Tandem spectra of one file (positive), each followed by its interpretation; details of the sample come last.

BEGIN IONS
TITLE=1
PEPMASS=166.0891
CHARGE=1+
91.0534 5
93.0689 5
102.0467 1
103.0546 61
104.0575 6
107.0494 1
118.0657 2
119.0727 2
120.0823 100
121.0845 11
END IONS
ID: C9H11NO2, seen as [M+H]+; assigned to Phenylalanine, NC(Cc1ccccc1)C(=O)O. Likely class: Carboxylic acids and derivatives. (p = 0.94). Retention 0.5 min.
Annotated peaks: m/z 91.0534 C7H7+ benzyl/tropylium; m/z 93.0689 C7H9+ (*Cc1ccccc1); m/z 103.0546 C8H7+ (loss of CH5NO2); m/z 120.0823 C8H10N+ phenylalanine immonium
Ranked candidates for C9H11NO2 [M+H]+: Phenylalanine, NC(Cc1ccccc1)C(=O)O 0.94; none of these 0.06

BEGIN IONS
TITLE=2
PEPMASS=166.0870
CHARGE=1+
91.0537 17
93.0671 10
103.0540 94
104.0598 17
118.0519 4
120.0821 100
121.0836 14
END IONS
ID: C9H11NO2, seen as [M+H]+; assigned to Phenylalanine, NC(Cc1ccccc1)C(=O)O. Likely class: Carboxylic acids and derivatives. (p = 0.92). Retention 0.7 min.
Annotated peaks: m/z 91.0537 C7H7+ benzyl/tropylium; m/z 103.0540 C8H7+ (loss of CH5NO2); m/z 120.0821 C8H10N+ phenylalanine immonium
Ranked candidates for C9H11NO2 [M+H]+: Phenylalanine, NC(Cc1ccccc1)C(=O)O 0.92; none of these 0.08

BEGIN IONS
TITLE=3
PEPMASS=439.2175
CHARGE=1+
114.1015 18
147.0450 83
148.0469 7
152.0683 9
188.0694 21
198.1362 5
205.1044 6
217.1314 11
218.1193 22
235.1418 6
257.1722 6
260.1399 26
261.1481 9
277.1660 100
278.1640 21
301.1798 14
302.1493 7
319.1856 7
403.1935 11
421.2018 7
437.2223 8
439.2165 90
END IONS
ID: Ion C20H31N4O7+, likely [M+H]+ of C20H30N4O7; structure open. (p = 0.94). Retention 1.0 min.
Annotated peaks: m/z 114.1015 C5H12N3+; m/z 147.0450 C9H7O2+; m/z 152.0683 C3H10N3O4+; m/z 205.1044 C16H13+; m/z 217.1314 C8H17N4O3+; m/z 218.1193 C13H16NO2+; m/z 235.1418 C8H19N4O4+; m/z 260.1399 C14H18N3O2+ (loss of C6H13NO5); m/z 302.1493 C16H20N3O3+ (loss of C4H11NO4); m/z 319.1856 C14H27N2O6+ (loss of C6H4N2O); m/z 439.2165 precursor
Ranked candidates for C20H30N4O7 [M+H]+: N=C(N)NCCCCNC(=O)C=Cc1ccc(OC2OC(CO)C(O)C(O)C2O)cc1 (in silico) 0.18; N=C(N)NCCCCNC(=O)C=Cc1ccccc1OC1OC(CO)C(O)C(O)C1O (in silico) 0.03; none of these 0.79

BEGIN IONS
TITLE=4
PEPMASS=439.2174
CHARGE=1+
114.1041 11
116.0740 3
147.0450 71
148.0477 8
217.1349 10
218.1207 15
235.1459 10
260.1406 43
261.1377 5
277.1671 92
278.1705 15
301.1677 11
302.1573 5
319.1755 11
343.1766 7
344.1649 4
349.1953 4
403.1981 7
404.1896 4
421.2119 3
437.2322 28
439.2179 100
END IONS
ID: Ion C20H31N4O7+, likely [M+H]+ of C20H30N4O7; structure open. Likely class: Cinnamic acids and derivatives. (p = 0.97). Retention 1.4 min.
Annotated peaks: m/z 114.1041 C5H12N3+; m/z 147.0450 C9H7O2+; m/z 217.1349 C13H17N2O+; m/z 218.1207 C13H16NO2+; m/z 235.1459 C13H19N2O2+; m/z 260.1406 C14H18N3O2+ (loss of C6H13NO5); m/z 277.1671 C14H21N4O2+ (loss of C6H10O5); m/z 344.1649 C18H22N3O4+ (loss of C2H9NO3); m/z 403.1981 C20H27N4O5+ (loss of 2 H2O); m/z 439.2179 precursor
Ranked candidates for C20H30N4O7 [M+H]+: N=C(NCCCCNC(=O)C=Cc1ccc(O)cc1)NC1OC(CO)C(O)C(O)C1O (in silico) 0.15; none of these 0.85

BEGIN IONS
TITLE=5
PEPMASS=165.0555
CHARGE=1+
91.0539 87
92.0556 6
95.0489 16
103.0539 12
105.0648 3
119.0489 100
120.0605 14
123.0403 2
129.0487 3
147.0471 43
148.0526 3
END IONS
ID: Ion formula C9H9O3+; adduct and structure open. Likely class: Cinnamic acids and derivatives. (p = 1.00). Retention 1.5 min.
Annotated peaks: m/z 91.0539 C7H7+ (loss of C2H2O3); m/z 95.0489 C6H7O+ (loss of C3H2O2); m/z 103.0539 C8H7+ (loss of CH2O3); m/z 119.0489 C8H7O+ (loss of CH2O2)

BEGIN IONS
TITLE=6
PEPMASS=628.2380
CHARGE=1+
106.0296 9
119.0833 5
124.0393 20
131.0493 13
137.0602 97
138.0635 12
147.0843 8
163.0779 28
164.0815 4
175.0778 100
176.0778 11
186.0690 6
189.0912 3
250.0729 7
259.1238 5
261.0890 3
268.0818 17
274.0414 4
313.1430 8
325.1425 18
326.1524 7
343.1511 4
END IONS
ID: Ion formula C32H38NO12+; adduct and structure open. (p = 0.92). Retention 2.2 min.
Annotated peaks: m/z 106.0296 C6H4NO+; m/z 124.0393 C6H6NO2+; m/z 131.0493 C9H7O+; m/z 137.0602 C8H9O2+; m/z 163.0779 C10H11O2+; m/z 175.0778 C11H11O2+; m/z 250.0729 C12H12NO5+; m/z 268.0818 C12H14NO6+; m/z 274.0414 C6H12NO11+; m/z 313.1430 C19H21O4+; m/z 325.1425 C20H21O4+

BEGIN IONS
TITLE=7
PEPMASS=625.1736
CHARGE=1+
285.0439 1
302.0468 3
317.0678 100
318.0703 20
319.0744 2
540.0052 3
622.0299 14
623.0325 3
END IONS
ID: Ion formula C28H33O16+; adduct and structure open. Likely class: Flavonoids. (p = 1.00). Retention 2.4 min.
Annotated peaks: m/z 317.0678 C16H13O7+

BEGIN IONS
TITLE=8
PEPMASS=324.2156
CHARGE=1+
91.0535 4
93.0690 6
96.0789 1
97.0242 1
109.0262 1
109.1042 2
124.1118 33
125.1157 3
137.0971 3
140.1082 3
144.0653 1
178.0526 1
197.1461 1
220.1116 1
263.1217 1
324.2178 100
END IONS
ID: Ion C18H30NO4+, likely [M+H]+ of C18H29NO4; structure open. (p = 0.95). Retention 2.5 min.
Annotated peaks: m/z 91.0535 C7H7+; m/z 93.0690 C7H9+; m/z 124.1118 C8H14N+; m/z 137.0971 C9H13O+ (loss of C9H17NO3); m/z 140.1082 C8H14NO+ (loss of C10H16O3); m/z 324.2178 precursor
Ranked candidates for C18H29NO4 [M+H]+: CN1C2CCC1CC(OC(=O)C1C(O)C(O)C3CC1C3(C)C)C2 0.24; none of these 0.76

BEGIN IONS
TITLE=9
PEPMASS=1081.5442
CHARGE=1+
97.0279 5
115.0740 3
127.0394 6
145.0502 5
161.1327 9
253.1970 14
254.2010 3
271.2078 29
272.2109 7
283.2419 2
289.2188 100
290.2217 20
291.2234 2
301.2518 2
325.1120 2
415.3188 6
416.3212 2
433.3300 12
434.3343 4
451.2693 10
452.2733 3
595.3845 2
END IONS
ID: Ion formula C51H85O24+; adduct and structure open. Likely class: Steroids and steroid derivatives. (p = 0.99). Retention 2.6 min.
Annotated peaks: m/z 97.0279 C5H5O2+; m/z 127.0394 C6H7O3+; m/z 145.0502 C6H9O4+; m/z 161.1327 C12H17+; m/z 253.1970 C19H25+; m/z 271.2078 C19H27O+; m/z 289.2188 C19H29O2+; m/z 415.3188 C27H43O3+; m/z 433.3300 C27H45O4+

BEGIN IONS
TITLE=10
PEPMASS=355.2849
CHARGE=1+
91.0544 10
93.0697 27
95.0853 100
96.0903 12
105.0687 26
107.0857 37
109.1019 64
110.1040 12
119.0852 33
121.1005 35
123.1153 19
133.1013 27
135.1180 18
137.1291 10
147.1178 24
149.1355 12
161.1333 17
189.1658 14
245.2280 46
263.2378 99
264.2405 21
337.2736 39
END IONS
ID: Ion C21H39O4+, likely [M+H]+ of C21H38O4; structure open. Likely class: Fatty Acyls. (p = 0.93). Retention 5.4 min.
Annotated peaks: m/z 91.0544 C7H7+; m/z 93.0697 C7H9+; m/z 95.0853 C7H11+; m/z 105.0687 C8H9+; m/z 107.0857 C8H11+; m/z 109.1019 C8H13+; m/z 119.0852 C9H11+; m/z 121.1005 C9H13+; m/z 133.1013 C10H13+; m/z 135.1180 C10H15+; m/z 147.1178 C11H15+; m/z 161.1333 C12H17+ (loss of C9H22O4); m/z 189.1658 C14H21+ (loss of C7H18O4); m/z 245.2280 C18H29+ (loss of C3H10O4); m/z 263.2378 C18H31O+ (loss of C3H8O3); m/z 337.2736 C21H37O3+ (loss of H2O)

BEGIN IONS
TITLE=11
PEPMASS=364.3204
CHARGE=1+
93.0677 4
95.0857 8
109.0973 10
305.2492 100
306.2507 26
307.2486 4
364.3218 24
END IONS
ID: Ion C23H42NO2+, likely [M]+ of C23H42NO2; structure open. Likely class: Organonitrogen compounds. (p = 0.96). Retention 5.4 min.
Annotated peaks: m/z 95.0857 C7H11+; m/z 305.2492 C20H33O2+ (loss of C3H9N); m/z 364.3218 precursor

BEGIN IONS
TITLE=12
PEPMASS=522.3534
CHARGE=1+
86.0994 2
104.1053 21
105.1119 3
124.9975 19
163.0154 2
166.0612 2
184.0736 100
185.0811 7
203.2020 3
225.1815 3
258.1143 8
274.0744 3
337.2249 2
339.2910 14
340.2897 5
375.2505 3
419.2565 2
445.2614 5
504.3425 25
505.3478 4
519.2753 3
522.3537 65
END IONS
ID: Ion formula C26H53NO7P+; adduct and structure open. Likely class: Glycerophospholipids. (p = 1.00). Retention 5.4 min.
Annotated peaks: m/z 184.0736 C5H15NO4P+; m/z 185.0811 C9H13O4+; m/z 339.2910 C21H39O3+ (loss of C5H14NO4P); m/z 504.3425 C26H51NO6P+ (loss of H2O); m/z 522.3537 precursor

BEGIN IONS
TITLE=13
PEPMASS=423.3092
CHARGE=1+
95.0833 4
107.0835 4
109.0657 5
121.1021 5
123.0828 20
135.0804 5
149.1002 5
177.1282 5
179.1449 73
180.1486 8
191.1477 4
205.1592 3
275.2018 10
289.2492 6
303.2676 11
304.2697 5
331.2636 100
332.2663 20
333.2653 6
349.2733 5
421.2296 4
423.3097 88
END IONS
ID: Ion C25H43O5+, likely [M+H]+ of C25H42O5; structure open. (p = 0.91). Retention 5.5 min.
Annotated peaks: m/z 109.0657 C7H9O+; m/z 121.1021 C9H13+; m/z 123.0828 C8H11O+; m/z 135.0804 C9H11O+; m/z 177.1282 C12H17O+; m/z 179.1449 C12H19O+; m/z 275.2018 C18H27O2+ (loss of C7H16O3); m/z 303.2676 C21H35O+ (loss of C4H8O4); m/z 331.2636 C22H35O2+ (loss of C3H8O3); m/z 349.2733 C22H37O3+ (loss of C3H6O2); m/z 423.3097 precursor

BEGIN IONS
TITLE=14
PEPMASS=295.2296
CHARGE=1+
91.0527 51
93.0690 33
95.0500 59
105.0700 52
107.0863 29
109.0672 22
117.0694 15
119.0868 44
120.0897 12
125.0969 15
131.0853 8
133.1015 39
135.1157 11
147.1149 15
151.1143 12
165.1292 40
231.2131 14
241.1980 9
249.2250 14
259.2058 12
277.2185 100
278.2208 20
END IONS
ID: Ion formula C18H31O3+; adduct and structure open. (p = 0.99). Retention 5.6 min.
Annotated peaks: m/z 93.0690 C7H9+; m/z 95.0500 C6H7O+; m/z 105.0700 C8H9+ (loss of C10H22O3); m/z 107.0863 C8H11+ (loss of C10H20O3); m/z 117.0694 C9H9+ (loss of C9H22O3); m/z 119.0868 C9H11+ (loss of C9H20O3); m/z 125.0969 C8H13O+ (loss of C10H18O2); m/z 131.0853 C10H11+ (loss of C8H20O3); m/z 133.1015 C10H13+ (loss of C8H18O3); m/z 135.1157 C10H15+ (loss of C8H16O3); m/z 165.1292 C11H17O+ (loss of C7H14O2); m/z 231.2131 C17H27+ (loss of CH2O2 + H2O); m/z 241.1980 C18H25+ (loss of 3 H2O); m/z 249.2250 C17H29O+ (loss of CH2O2); m/z 259.2058 C18H27O+ (loss of 2 H2O); m/z 277.2185 C18H29O2+ (loss of H2O)
Ranked candidates for C18H30O3 [M+H]+: CCCCCC1=C(CCCCCCCC(=O)O)CCC1=O (in silico) 0.10; 8-(5-hexylfuran-2-yl)octanoic acid, CCCCCCc1ccc(CCCCCCCC(=O)O)o1 0.06; 8-(3-hexylfuran-2-yl)octanoic acid, CCCCCCc1ccoc1CCCCCCCC(=O)O 0.04; CCCCCC1=C(CCCCCCCC(=O)O)C(=O)CC1 (in silico) 0.03; none of these 0.77

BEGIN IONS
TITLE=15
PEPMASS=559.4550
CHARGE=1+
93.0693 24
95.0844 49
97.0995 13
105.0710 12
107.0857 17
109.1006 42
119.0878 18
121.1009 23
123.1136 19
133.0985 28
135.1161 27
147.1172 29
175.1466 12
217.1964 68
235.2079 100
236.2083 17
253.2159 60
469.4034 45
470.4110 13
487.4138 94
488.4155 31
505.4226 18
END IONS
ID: Ion C32H63O7+, likely [M+H]+ of C32H62O7; structure open. (p = 0.92). Retention 5.6 min.
Annotated peaks: m/z 93.0693 C7H9+; m/z 95.0844 C7H11+; m/z 105.0710 C8H9+; m/z 107.0857 C8H11+; m/z 109.1006 C8H13+; m/z 119.0878 C9H11+; m/z 121.1009 C9H13+; m/z 135.1161 C10H15+; m/z 147.1172 C11H15+; m/z 217.1964 C16H25+; m/z 235.2079 C16H27O+; m/z 253.2159 C16H29O2+; m/z 469.4034 C32H53O2+ (loss of H10O5); m/z 487.4138 C32H55O3+ (loss of H8O4); m/z 505.4226 C32H57O4+ (loss of 3 H2O)
Ranked candidates for C32H62O7 [M+H]+: O=C(O)CCCCCCCCC(O)CCCCCCOC(=O)CCCCCCCCC(O)CCCCCCO 0.17; O=C(O)CCCCCCCCC(CCCCCCO)OC(=O)CCCCCCCCC(O)CCCCCCO 0.06; none of these 0.77

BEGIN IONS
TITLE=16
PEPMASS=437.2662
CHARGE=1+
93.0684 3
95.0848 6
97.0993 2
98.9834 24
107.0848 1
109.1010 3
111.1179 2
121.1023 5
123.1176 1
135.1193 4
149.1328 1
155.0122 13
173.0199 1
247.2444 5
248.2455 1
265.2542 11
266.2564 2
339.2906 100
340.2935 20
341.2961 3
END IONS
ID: Ion C21H42O7P+, likely [M+H]+ of C21H41O7P; structure open. (p = 1.00). Retention 5.7 min.
Annotated peaks: m/z 95.0848 C7H11+; m/z 98.9834 H4O4P+; m/z 121.1023 C9H13+; m/z 135.1193 C10H15+; m/z 247.2444 C18H31+ (loss of C3H11O7P); m/z 265.2542 C18H33O+ (loss of C3H9O6P); m/z 339.2906 C21H39O3+ (loss of H3PO4)

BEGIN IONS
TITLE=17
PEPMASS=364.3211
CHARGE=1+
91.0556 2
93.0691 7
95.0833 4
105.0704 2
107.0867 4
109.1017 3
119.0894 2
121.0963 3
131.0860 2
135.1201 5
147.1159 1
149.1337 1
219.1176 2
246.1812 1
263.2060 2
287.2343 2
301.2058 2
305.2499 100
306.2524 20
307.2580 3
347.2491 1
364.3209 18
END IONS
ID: Ion C23H42NO2+, likely [M]+ of C23H42NO2; structure open. Likely class: Organonitrogen compounds. (p = 0.96). Retention 5.9 min.
Annotated peaks: m/z 93.0691 C7H9+; m/z 107.0867 C8H11+; m/z 305.2499 C20H33O2+ (loss of C3H9N); m/z 364.3209 precursor

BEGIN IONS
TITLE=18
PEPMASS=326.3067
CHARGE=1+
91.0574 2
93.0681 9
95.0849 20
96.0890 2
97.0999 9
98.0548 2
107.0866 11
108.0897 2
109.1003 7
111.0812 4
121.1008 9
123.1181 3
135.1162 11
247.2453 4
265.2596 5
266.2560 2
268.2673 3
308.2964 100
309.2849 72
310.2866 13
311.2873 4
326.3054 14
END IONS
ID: Lipid NAE 18:1 (C20H39NO2, [M+H]+); chains and positions are not fixed. (p = 0.92). Retention 6.4 min.
Annotated peaks: m/z 95.0849 C7H11+; m/z 97.0999 C7H13+; m/z 107.0866 C8H11+; m/z 109.1003 C8H13+; m/z 121.1008 C9H13+; m/z 135.1162 C10H15+ (loss of C10H25NO2); m/z 247.2453 C18H31+ (loss of C2H9NO2); m/z 308.2964 C20H38NO+ (loss of H2O); m/z 326.3054 precursor

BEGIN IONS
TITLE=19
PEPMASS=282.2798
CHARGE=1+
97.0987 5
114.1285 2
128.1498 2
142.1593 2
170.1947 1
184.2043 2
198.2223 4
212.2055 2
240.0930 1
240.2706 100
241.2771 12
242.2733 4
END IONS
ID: Ion formula C18H36NO+; adduct and structure open. (p = 1.00). Retention 6.6 min.
Annotated peaks: m/z 240.2706 C16H34N+ (loss of C2H2O)
Ranked candidates for C18H35NO [M+H]+: CCCCCCC=CCCCCCCCCNC(C)=O (in silico) 0.16; none of these 0.84

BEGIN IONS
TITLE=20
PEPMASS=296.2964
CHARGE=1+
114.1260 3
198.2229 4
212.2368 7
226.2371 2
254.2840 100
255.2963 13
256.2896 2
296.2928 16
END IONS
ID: Ion formula C19H38NO+; adduct and structure open. (p = 0.97). Retention 6.9 min.
Annotated peaks: m/z 198.2229 C13H28N+ (loss of C6H10O); m/z 212.2368 C14H30N+ (loss of C5H8O); m/z 254.2840 C17H36N+ (loss of C2H2O); m/z 296.2928 precursor
Ranked candidates for C19H37NO [M+H]+: CCCCCCCCC=CCCCCCCCNC(C)=O (in silico) 0.19; none of these 0.81

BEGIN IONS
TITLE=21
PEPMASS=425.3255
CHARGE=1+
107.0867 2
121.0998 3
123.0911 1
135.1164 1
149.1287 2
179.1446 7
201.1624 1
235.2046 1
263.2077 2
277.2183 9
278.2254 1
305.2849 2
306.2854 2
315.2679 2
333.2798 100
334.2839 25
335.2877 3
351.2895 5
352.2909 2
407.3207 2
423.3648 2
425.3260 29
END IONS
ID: Ion C25H45O5+, likely [M+H]+ of C25H44O5; structure open. Likely class: Fatty Acyls. (p = 0.97). Retention 7.0 min.
Annotated peaks: m/z 179.1446 C12H19O+; m/z 277.2183 C18H29O2+ (loss of C7H16O3); m/z 333.2798 C22H37O2+ (loss of C3H8O3); m/z 351.2895 C22H39O3+ (loss of C3H6O2); m/z 425.3260 precursor
Ranked candidates for C25H44O5 [M+H]+: CCCCCc1oc(CCCCCCCCCCC(=O)OCC(O)CO)c(C)c1C (in silico) 0.16; CCCCCc1oc(CCCCCCCCCCC(=O)OC(CO)CO)c(C)c1C (in silico) 0.05; none of these 0.79

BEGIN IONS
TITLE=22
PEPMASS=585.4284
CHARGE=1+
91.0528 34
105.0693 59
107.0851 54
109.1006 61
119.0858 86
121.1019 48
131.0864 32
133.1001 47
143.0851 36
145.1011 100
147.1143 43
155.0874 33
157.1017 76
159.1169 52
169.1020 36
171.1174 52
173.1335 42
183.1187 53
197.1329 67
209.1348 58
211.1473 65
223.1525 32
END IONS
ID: Ion formula C40H57O3+; adduct and structure open. Likely class: Prenol lipids. (p = 1.00). Retention 7.4 min.
Annotated peaks: m/z 91.0528 C7H7+; m/z 105.0693 C8H9+; m/z 107.0851 C8H11+; m/z 109.1006 C8H13+; m/z 119.0858 C9H11+; m/z 121.1019 C9H13+; m/z 131.0864 C10H11+; m/z 133.1001 C10H13+; m/z 143.0851 C11H11+; m/z 145.1011 C11H13+; m/z 155.0874 C12H11+; m/z 157.1017 C12H13+; m/z 159.1169 C12H15+; m/z 169.1020 C13H13+; m/z 171.1174 C13H15+; m/z 173.1335 C13H17+; m/z 183.1187 C14H15+; m/z 197.1329 C15H17+; m/z 209.1348 C16H17+; m/z 211.1473 C16H19+

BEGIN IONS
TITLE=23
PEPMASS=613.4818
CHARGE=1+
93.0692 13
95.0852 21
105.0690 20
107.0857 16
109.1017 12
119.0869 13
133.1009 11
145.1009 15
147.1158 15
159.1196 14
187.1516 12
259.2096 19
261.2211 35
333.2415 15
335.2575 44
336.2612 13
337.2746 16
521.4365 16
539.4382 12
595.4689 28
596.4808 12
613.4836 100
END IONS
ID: Ion C39H65O5+, likely [M+H]+ of C39H64O5; structure open. Likely class: Glycerolipids. (p = 0.95). Retention 7.8 min.
Annotated peaks: m/z 93.0692 C7H9+; m/z 95.0852 C7H11+; m/z 105.0690 C8H9+; m/z 107.0857 C8H11+; m/z 109.1017 C8H13+; m/z 119.0869 C9H11+; m/z 133.1009 C10H13+; m/z 145.1009 C11H13+; m/z 147.1158 C11H15+; m/z 259.2096 C18H27O+; m/z 261.2211 C18H29O+; m/z 333.2415 C21H33O3+; m/z 335.2575 C21H35O3+; m/z 337.2746 C21H37O3+; m/z 521.4365 C36H57O2+ (loss of C3H8O3); m/z 595.4689 C39H63O4+ (loss of H2O); m/z 613.4836 precursor

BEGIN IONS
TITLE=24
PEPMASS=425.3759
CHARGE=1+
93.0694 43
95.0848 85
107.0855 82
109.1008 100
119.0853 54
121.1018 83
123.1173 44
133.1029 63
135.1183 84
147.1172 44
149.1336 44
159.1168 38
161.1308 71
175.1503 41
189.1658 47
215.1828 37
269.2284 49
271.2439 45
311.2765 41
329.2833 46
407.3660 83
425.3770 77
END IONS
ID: Ion formula C30H49O+; adduct and structure open. (p = 1.00). Retention 7.8 min.
Annotated peaks: m/z 93.0694 C7H9+; m/z 95.0848 C7H11+; m/z 107.0855 C8H11+; m/z 109.1008 C8H13+; m/z 119.0853 C9H11+; m/z 121.1018 C9H13+; m/z 123.1173 C9H15+; m/z 133.1029 C10H13+; m/z 135.1183 C10H15+; m/z 147.1172 C11H15+; m/z 149.1336 C11H17+; m/z 159.1168 C12H15+; m/z 175.1503 C13H19+; m/z 189.1658 C14H21+; m/z 215.1828 C16H23+; m/z 269.2284 C20H29+ (loss of C10H20O); m/z 271.2439 C20H31+ (loss of C10H18O); m/z 311.2765 C23H35+ (loss of C7H14O); m/z 329.2833 C23H37O+ (loss of C7H12); m/z 407.3660 C30H47+ (loss of H2O); m/z 425.3770 precursor

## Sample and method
Organisms in the study include: Solanum lycopersicum, Capsicum annuum, Solanum umbelliferum
Instrument: micrOTOF-Q II
Material: fruit
Extract: ethyl acetate:methanol:water 2:2:1
Study: 3D Nightshades MTQ
Tags: Plant, Metabolomics, Untargeted Metabolomics, GNPS, Nightshade
Repository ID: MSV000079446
